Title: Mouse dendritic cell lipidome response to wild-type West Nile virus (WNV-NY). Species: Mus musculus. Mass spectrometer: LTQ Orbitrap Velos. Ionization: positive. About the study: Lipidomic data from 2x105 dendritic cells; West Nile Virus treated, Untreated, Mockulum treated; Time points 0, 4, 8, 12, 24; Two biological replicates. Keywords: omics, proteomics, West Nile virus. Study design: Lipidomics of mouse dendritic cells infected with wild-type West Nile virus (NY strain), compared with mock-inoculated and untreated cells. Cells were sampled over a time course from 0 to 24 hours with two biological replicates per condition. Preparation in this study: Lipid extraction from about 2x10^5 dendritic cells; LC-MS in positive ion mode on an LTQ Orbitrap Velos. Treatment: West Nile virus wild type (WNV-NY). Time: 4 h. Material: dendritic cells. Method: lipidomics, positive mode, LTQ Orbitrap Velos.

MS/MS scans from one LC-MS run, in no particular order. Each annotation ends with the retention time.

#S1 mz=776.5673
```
91.055: 46 "C7H7+",
93.071: 56 "C7H9+",
95.087: 56 "C7H11+",
105.071: 36,
107.087: 44 "C8H11+",
109.102: 31,
117.071: 21,
119.087: 46 "C9H11+",
121.102: 42 "C9H13+",
131.087: 39,
133.103: 43 "C10H13+",
135.118: 35,
145.103: 29,
147.118: 28,
184.075: 116 "C5H15NO4P+",
292.303: 97 "C20H38N+",
387.293: 999 "C25H39O3+",
390.281: 184
```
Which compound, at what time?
The ion is C45H79NO7P+. Likely class: Glycerophospholipids. Elutes at 64.4 min.

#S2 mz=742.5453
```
93.071: 31,
95.087: 122 "C7H11+",
97.102: 48 "C7H13+",
107.087: 36,
109.102: 82 "C8H13+",
121.102: 63 "C9H13+",
123.118: 54 "C9H15+",
125.001: 45 "C2H6O4P+",
135.118: 48 "C10H15+",
146.983: 33,
149.134: 36,
184.075: 999 "C5H15NO4P+",
263.240: 33,
265.255: 46 "C18H33O+",
306.283: 40,
314.308: 32,
339.293: 25,
601.525: 245 "C39H69O4+"
```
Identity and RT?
The ion is C41H77NO8P+. Likely class: Glycerophospholipids. Elutes at 63.3 min.

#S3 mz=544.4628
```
95.087: 304 "C7H11+",
109.102: 139 "C8H13+",
127.113: 391 "C8H15O+",
137.134: 142 "C10H17+",
155.145: 561 "C10H19O+",
229.183: 32,
355.288: 999 "C21H39O4+",
383.319: 429 "C23H43O4+"
```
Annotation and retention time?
Ion C31H62NO6+, likely [M+NH4]+ of C31H58O6; structure open. Likely class: Glycerolipids. Elutes at 62.8 min.

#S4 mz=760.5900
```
125.001: 22,
184.075: 999 "C5H15NO4P+",
185.079: 30,
314.309: 121 "C19H40NO2+"
```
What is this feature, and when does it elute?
PC 34:1, C42H82NO8P, [M+H]+; phosphatidylcholine by its class-specific fragments. Sum composition; the individual chains are not resolved. Elutes at 64.2 min.

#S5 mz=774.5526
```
91.055: 157 "C7H7+",
93.071: 169 "C7H9+",
95.087: 118 "C7H11+",
105.071: 130 "C8H9+",
107.087: 100 "C8H11+",
117.071: 81 "C9H9+",
119.087: 133 "C9H11+",
121.103: 76 "C9H13+",
131.087: 110 "C10H11+",
133.103: 92 "C10H13+",
145.103: 75 "C11H13+",
147.118: 53 "C11H15+",
159.119: 52 "C12H15+",
171.151: 59,
184.075: 999 "C5H15NO4P+",
292.303: 245 "C20H38N+",
385.278: 466,
390.281: 158
```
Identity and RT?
The ion is C45H77NO7P+. Likely class: Glycerophospholipids. Elutes at 63.7 min.

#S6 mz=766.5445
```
91.055: 33,
93.071: 23,
95.087: 60 "C7H11+",
97.102: 21,
105.071: 24,
107.087: 21,
109.102: 34,
119.087: 42 "C9H11+",
121.102: 30,
131.087: 27,
133.103: 34,
184.075: 999 "C5H15NO4P+",
203.181: 37,
265.256: 32,
330.282: 23,
339.293: 181 "C21H39O3+",
625.526: 577 "C41H69O4+"
```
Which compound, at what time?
The ion is C43H77NO8P+. Likely class: Glycerophospholipids. Elutes at 62.9 min.

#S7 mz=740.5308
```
91.055: 61 "C7H7+",
93.071: 43 "C7H9+",
95.087: 113 "C7H11+",
105.071: 62 "C8H9+",
109.102: 71 "C8H13+",
117.071: 37,
119.087: 94 "C9H11+",
121.102: 37,
123.118: 52 "C9H15+",
133.103: 69 "C10H13+",
184.075: 182 "C5H15NO4P+",
203.181: 147 "C15H23+",
239.239: 90 "C16H31O+",
269.230: 41 "C20H29+",
313.277: 756 "C19H37O3+",
330.283: 87 "C22H36NO+",
367.288: 56 "C22H39O4+",
599.509: 999 "C39H67O4+"
```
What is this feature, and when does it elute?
The ion is C41H75NO8P+. Likely class: Glycerophospholipids. Elutes at 62.7 min.

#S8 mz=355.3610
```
95.087: 216 "C7H11+",
97.066: 124 "C6H9O+",
97.102: 291 "C7H13+",
101.061: 119 "C5H9O2+",
103.077: 522 "C5H11O2+",
109.102: 149 "C8H13+",
117.092: 218 "C6H13O2+",
121.102: 150 "C9H13+",
125.097: 180 "C8H13O+",
135.118: 180 "C10H15+",
139.113: 180 "C9H15O+",
149.134: 173 "C11H17+",
153.129: 156 "C10H17O+",
163.150: 127 "C12H19+",
187.171: 116 "C11H23O2+",
215.203: 115 "C13H27O2+",
285.013: 191,
355.361: 999 "C23H47O2+ precursor"
```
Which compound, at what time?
The ion is C23H47O2+. Likely class: Fatty Acyls. Elutes at 64.6 min.

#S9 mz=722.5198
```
91.055: 96 "C7H7+",
93.071: 112 "C7H9+",
95.087: 111 "C7H11+",
105.071: 86 "C8H9+",
107.087: 85 "C8H11+",
117.071: 100 "C9H9+",
119.087: 132 "C9H11+",
121.103: 84 "C9H13+",
129.056: 121 "C6H9O3+",
131.087: 135 "C10H11+",
133.103: 98 "C10H13+",
135.118: 66 "C10H15+",
145.103: 71 "C11H13+",
184.075: 413 "C5H15NO4P+",
185.079: 83,
266.287: 205 "C18H36N+",
359.262: 999 "C23H35O3+",
364.265: 278
```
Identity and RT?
The ion is C41H73NO7P+. Likely class: Glycerophospholipids. Elutes at 62.7 min.

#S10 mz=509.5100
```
223.055: 88,
253.267: 280 "C16H33N2+",
254.251: 999 "C16H32NO+",
271.278: 604 "C16H35N2O+",
279.118: 22,
281.299: 278 "C18H37N2+",
282.283: 992 "C18H36NO+",
299.309: 594 "C18H39N2O+",
453.128: 60,
509.511: 75 "C32H65N2O2+ precursor"
```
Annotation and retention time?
Ion C32H65N2O2+, likely [M+H]+ of C32H64N2O2; structure open. Likely class: Fatty Acyls. Elutes at 63.0 min.
Candidates for C32H64N2O2 [M+H]+, with the chance of each: N-[2-(tetradecanoylamino)ethyl]hexadecanamide, CCCCCCCCCCCCCCCC(=O)NCCNC(=O)CCCCCCCCCCCCC (0.50); not listed (0.50)

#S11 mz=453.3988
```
95.087: 270 "C7H11+",
97.102: 201 "C7H13+",
109.102: 242 "C8H13+",
111.118: 130 "C8H15+",
121.102: 139 "C9H13+",
123.118: 166 "C9H15+",
135.118: 181 "C10H15+",
139.113: 122 "C9H15O+",
149.134: 137 "C11H17+",
317.324: 152 "C23H41+",
335.335: 285 "C23H43O+",
345.319: 318,
361.314: 152,
363.330: 988 "C24H43O2+ (C4H10O2 lost)",
381.340: 215 "C24H45O3+ (C4H8O lost)",
399.351: 999 "C24H47O4+ (C4H6 lost)",
435.388: 189 "C28H51O3+ (H2O lost)",
453.398: 881 "C28H53O4+ precursor"
```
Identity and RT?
The ion is C28H53O4+. Elutes at 63.0 min.

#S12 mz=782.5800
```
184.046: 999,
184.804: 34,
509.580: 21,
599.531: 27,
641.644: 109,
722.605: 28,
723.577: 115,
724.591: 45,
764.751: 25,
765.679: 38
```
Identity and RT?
The ion is C44H81NO8P+. Likely class: Glycerophospholipids. Elutes at 64.2 min.
